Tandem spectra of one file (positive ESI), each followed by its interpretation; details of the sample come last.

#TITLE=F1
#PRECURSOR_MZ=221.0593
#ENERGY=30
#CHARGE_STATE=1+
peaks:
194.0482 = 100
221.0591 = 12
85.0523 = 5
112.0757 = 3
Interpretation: Likely formula C7H12N2O4S ([M+H]+, ion C7H13N2O4S+). Estimated probability 0.98. RT = 3.8 min.
Chance of each structure for C7H12N2O4S [M+H]+: N#CC1COCCN1CCS(=O)(=O)O (in silico): 0.16 | other: 0.84
Annotated peaks: 221.0591: precursor | 194.0482: C6H12NO4S+

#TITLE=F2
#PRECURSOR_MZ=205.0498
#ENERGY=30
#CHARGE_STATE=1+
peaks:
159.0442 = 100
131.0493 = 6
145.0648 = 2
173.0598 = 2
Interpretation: The ion is C11H9O4+. Estimated probability 1.00. RT = 3.6 min.
Annotated peaks: 159.0442: C10H7O2+ | 131.0493: C9H7O+

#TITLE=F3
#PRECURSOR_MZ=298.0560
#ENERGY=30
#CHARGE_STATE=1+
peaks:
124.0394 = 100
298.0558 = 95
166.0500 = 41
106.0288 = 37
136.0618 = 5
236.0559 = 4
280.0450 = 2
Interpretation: Ion formula probably C12H12NO8+. Estimated probability 0.83. RT = 3.8 min.
Annotated peaks: 298.0558: precursor | 166.0500: C8H8NO3+ | 124.0394: C6H6NO2+ | 106.0288: C6H4NO+

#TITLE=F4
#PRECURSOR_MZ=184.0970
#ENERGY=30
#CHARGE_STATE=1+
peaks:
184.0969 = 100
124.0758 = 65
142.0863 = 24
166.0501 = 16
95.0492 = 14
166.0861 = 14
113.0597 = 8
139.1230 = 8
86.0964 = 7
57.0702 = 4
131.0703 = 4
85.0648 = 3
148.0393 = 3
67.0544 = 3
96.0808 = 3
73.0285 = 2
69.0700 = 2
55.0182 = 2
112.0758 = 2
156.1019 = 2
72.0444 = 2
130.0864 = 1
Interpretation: The ion is C9H14NO3+. Estimated probability 1.00. RT = 3.3 min.
Annotated peaks: 184.0969: precursor | 166.0861: C9H12NO2+ | 142.0863: C7H12NO2+ | 131.0703: C6H11O3+ | 124.0758: C7H10NO+ | 113.0597: C6H9O2+ | 95.0492: C6H7O+ | 86.0964: C5H12N+ | 85.0648: C5H9O+ | 57.0702: C4H9+

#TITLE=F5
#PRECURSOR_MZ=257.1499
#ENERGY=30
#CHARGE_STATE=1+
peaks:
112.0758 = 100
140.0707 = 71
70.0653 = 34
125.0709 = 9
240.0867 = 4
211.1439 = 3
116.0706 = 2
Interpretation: The ion is C12H21N2O4+. Likely class: Carboxylic acids and derivatives. Estimated probability 1.00. RT = 3.9 min.
Annotated peaks: 140.0707: C7H10NO2+ | 125.0709: C6H9N2O+ | 112.0758: C6H10NO+ | 70.0653: C4H8N+

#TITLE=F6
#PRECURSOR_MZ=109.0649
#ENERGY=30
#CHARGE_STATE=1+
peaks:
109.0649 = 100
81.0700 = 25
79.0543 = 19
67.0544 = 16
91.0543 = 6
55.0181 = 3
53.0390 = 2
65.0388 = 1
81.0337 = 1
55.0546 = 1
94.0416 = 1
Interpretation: The ion is C7H9O+. Estimated probability 1.00. RT = 3.7 min.
Annotated peaks: 109.0649: precursor | 91.0543: C7H7+ | 81.0700: C6H9+ | 81.0337: C5H5O+ | 79.0543: C6H7+ | 67.0544: C5H7+ | 65.0388: C5H5+ | 55.0546: C4H7+ | 55.0181: C3H3O+ | 53.0390: C4H5+

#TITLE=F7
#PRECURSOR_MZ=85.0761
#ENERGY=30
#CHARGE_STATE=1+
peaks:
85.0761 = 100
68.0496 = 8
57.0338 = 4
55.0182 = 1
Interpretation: Likely formula C4H8N2 ([M+H]+, ion C4H9N2+). Estimated probability 0.98. RT = 3.3 min.
Annotated peaks: 85.0761: precursor | 68.0496: C4H6N+

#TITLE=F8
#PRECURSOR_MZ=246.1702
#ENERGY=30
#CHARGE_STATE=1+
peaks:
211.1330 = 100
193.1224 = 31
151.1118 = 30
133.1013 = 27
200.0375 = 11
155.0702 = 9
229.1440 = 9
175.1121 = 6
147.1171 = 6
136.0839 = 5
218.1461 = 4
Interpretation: The ion is C12H24NO4+. Estimated probability 1.00. RT = 3.8 min.
Annotated peaks: 229.1440: C12H21O4+ | 211.1330: C12H19O3+ | 193.1224: C12H17O2+ | 175.1121: C12H15O+ | 151.1118: C10H15O+ | 147.1171: C11H15+ | 133.1013: C10H13+

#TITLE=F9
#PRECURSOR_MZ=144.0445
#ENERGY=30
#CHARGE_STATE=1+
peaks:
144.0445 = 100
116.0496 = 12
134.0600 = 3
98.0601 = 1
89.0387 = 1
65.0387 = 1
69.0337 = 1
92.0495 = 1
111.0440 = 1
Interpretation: The ion is C9H6NO+. Estimated probability 1.00. RT = 3.5 min.
Annotated peaks: 144.0445: precursor | 116.0496: C8H6N+ | 89.0387: C7H5+

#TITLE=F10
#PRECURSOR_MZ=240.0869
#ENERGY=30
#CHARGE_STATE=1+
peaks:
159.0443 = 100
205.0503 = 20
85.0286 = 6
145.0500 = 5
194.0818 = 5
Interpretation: The ion is C11H14NO5+. Estimated probability 1.00. RT = 3.6 min.
Chance of each structure for C11H10O5 [M+NH4]+: 2-Succinylbenzoate, O=C(O)CCC(=O)c1ccccc1C(=O)O: 0.41 | other: 0.59
Annotated peaks: 205.0503: C11H9O4+ | 194.0818: C10H12NO3+ | 159.0443: C10H7O2+ | 145.0500: C6H9O4+ | 85.0286: C4H5O2+

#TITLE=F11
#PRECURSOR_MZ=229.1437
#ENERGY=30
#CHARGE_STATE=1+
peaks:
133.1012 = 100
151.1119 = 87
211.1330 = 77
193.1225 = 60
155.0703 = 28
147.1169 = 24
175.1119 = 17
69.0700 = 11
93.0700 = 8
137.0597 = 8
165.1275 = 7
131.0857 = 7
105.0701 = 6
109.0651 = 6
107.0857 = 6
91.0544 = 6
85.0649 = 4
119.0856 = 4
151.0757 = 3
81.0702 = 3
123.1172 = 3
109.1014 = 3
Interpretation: The ion is C12H21O4+. Estimated probability 1.00. RT = 3.8 min.
Annotated peaks: 211.1330: C12H19O3+ | 193.1225: C12H17O2+ | 175.1119: C12H15O+ | 165.1275: C11H17O+ | 155.0703: C8H11O3+ | 151.1119: C10H15O+ | 147.1169: C11H15+ | 133.1012: C10H13+ | 131.0857: C10H11+ | 109.0651: C7H9O+ | 107.0857: C8H11+ | 105.0701: C8H9+ | 93.0700: C7H9+ | 91.0544: C7H7+ | 85.0649: C5H9O+ | 69.0700: C5H9+

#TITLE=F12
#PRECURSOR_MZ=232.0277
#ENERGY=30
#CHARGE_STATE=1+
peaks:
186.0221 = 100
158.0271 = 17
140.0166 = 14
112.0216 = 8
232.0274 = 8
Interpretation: Likely formula C8H9NO5S ([M+H]+, ion C8H10NO5S+). Likely class: Carboxylic acids and derivatives. Estimated probability 0.99. RT = 3.6 min.
Chance of each structure for C8H9NO5S [M+H]+: O=C(O)C1CSC2(C(=O)O)CCC(=O)N12: 0.38 | other: 0.62
Annotated peaks: 232.0274: precursor | 186.0221: C7H8NO3S+ | 158.0271: C6H8NO2S+ | 140.0166: C6H6NOS+ | 112.0216: C5H6NS+

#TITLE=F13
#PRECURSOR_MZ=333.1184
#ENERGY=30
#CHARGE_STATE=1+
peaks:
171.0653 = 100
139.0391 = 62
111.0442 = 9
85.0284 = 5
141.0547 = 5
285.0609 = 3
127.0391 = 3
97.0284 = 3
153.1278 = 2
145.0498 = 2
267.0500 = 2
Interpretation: Likely formula C14H20O9 ([M+H]+, ion C14H21O9+). Likely class: Organooxygen compounds. Estimated probability 0.99. RT = 3.7 min.
Chance of each structure for C14H20O9 [M+H]+: Koaburaside, COc1cc(OC2OC(CO)C(O)C(O)C2O)cc(OC)c1O: 0.23 | Leonuriside A, COc1cc(O)cc(OC)c1OC1OC(CO)C(O)C(O)C1O: 0.07 | COc1ccc(O)c(OC2OC(CO)C(O)C(O)C2O)c1OC: 0.03 | COc1cc(OC2OC(CO)C(O)C(O)C2O)cc(O)c1OC: 0.03 | other: 0.64
Annotated peaks: 171.0653: C8H11O4+ | 141.0547: C7H9O3+ | 139.0391: C7H7O3+ | 111.0442: C6H7O2+ | 85.0284: C4H5O2+

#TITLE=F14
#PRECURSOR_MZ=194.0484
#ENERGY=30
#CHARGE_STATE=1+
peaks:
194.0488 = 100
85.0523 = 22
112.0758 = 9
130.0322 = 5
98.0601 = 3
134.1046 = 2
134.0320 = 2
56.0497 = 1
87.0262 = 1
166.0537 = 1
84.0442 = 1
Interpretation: Ion formula probably C6H12NO4S+. Possibly formed in the source. Estimated probability 0.66. RT = 3.8 min.
Annotated peaks: 194.0488: precursor | 166.0537: C5H12NO3S+ | 130.0322: C5H8NOS+ | 112.0758: C6H10NO+ | 98.0601: C5H8NO+ | 87.0262: C4H7S+ | 56.0497: C3H6N+

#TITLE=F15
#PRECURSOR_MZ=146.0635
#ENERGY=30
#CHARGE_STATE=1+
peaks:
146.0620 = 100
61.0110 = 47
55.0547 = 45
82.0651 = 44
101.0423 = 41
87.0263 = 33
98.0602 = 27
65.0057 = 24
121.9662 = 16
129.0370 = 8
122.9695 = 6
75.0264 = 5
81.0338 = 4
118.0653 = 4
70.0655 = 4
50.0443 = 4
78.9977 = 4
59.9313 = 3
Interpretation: No confident match or formula. RT = 3.7 min

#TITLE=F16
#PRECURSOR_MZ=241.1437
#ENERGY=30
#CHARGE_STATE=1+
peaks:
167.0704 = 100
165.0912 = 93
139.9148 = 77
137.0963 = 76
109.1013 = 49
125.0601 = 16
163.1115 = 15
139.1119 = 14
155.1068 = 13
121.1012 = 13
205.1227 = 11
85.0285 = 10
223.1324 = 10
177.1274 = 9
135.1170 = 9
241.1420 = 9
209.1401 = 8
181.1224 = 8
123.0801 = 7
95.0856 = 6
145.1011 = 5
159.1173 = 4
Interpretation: Likely formula C13H20O4 ([M+H]+, ion C13H21O4+). Estimated probability 0.93. RT = 3.5 min.
Annotated peaks: 241.1420: precursor | 223.1324: C13H19O3+ | 205.1227: C13H17O2+ | 181.1224: C11H17O2+ | 177.1274: C12H17O+ | 167.0704: C9H11O3+ | 165.0912: C10H13O2+ | 163.1115: C11H15O+ | 159.1173: C12H15+ | 155.1068: C9H15O2+ | 145.1011: C11H13+ | 139.1119: C9H15O+ | 137.0963: C9H13O+ | 135.1170: C10H15+ | 125.0601: C7H9O2+ | 123.0801: C8H11O+ | 121.1012: C9H13+ | 109.1013: C8H13+ | 95.0856: C7H11+ | 85.0285: C4H5O2+

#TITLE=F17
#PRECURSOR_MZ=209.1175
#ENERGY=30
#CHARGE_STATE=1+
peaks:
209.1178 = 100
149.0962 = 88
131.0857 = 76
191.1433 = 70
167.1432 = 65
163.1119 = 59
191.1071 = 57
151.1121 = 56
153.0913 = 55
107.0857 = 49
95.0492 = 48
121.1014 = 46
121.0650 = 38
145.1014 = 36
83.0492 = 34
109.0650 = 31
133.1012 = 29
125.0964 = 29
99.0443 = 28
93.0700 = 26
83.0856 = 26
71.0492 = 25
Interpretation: The ion is C12H17O3+. Estimated probability 0.98. RT = 3.9 min.
Annotated peaks: 209.1178: precursor | 191.1071: C12H15O2+ | 163.1119: C11H15O+ | 153.0913: C9H13O2+ | 151.1121: C10H15O+ | 149.0962: C10H13O+ | 145.1014: C11H13+ | 133.1012: C10H13+ | 131.0857: C10H11+ | 125.0964: C8H13O+ | 121.1014: C9H13+ | 121.0650: C8H9O+ | 109.0650: C7H9O+ | 107.0857: C8H11+ | 99.0443: C5H7O2+ | 95.0492: C6H7O+ | 93.0700: C7H9+ | 83.0856: C6H11+ | 83.0492: C5H7O+ | 71.0492: C4H7O+

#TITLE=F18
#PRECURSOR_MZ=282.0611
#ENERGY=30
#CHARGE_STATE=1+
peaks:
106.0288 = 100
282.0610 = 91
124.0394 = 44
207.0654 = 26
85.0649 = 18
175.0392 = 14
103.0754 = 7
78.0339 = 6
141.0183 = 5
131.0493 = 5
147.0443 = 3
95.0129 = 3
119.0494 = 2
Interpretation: Ion formula probably C12H12NO7+. Estimated probability 0.82. RT = 3.8 min.
Chance of each structure for C12H11NO7 [M+H]+: O=C1OC(C(O)COC(=O)c2cccnc2)C(O)=C1O: 0.17 | O=C1OC(C(O)CO)C(OC(=O)c2cccnc2)=C1O: 0.14 | other: 0.69
Annotated peaks: 282.0610: precursor | 207.0654: C11H11O4+ | 175.0392: C10H7O3+ | 141.0183: C6H5O4+ | 131.0493: C9H7O+ | 124.0394: C6H6NO2+ | 106.0288: C6H4NO+ | 78.0339: C5H4N+

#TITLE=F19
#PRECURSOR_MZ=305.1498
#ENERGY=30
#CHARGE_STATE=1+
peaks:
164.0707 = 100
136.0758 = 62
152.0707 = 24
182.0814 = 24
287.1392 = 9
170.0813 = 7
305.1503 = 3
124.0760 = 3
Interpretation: The ion is C16H21N2O4+. Likely class: Pyridines and derivatives. Estimated probability 1.00. RT = 3.5 min.
Annotated peaks: 305.1503: precursor | 287.1392: C16H19N2O3+ | 182.0814: C9H12NO3+ | 170.0813: C8H12NO3+ | 164.0707: C9H10NO2+ | 152.0707: C8H10NO2+ | 136.0758: C8H10NO+

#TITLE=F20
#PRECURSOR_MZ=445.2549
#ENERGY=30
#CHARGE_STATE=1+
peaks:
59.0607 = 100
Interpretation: The ion is C21H37N2O8+. This ion alone may not settle the call. Estimated probability 0.90. RT = 3.6 min.
Annotated peaks: 59.0607: C2H7N2+

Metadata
Organism: Arabidopsis thaliana
Acquired on: Thermo Q Exactive HF hybrid Orbitrap
Method: HILIC amide, positive mode
Material: plant tissue
Study: Arabidopsis Nit1 knockout metabolomics
Accession: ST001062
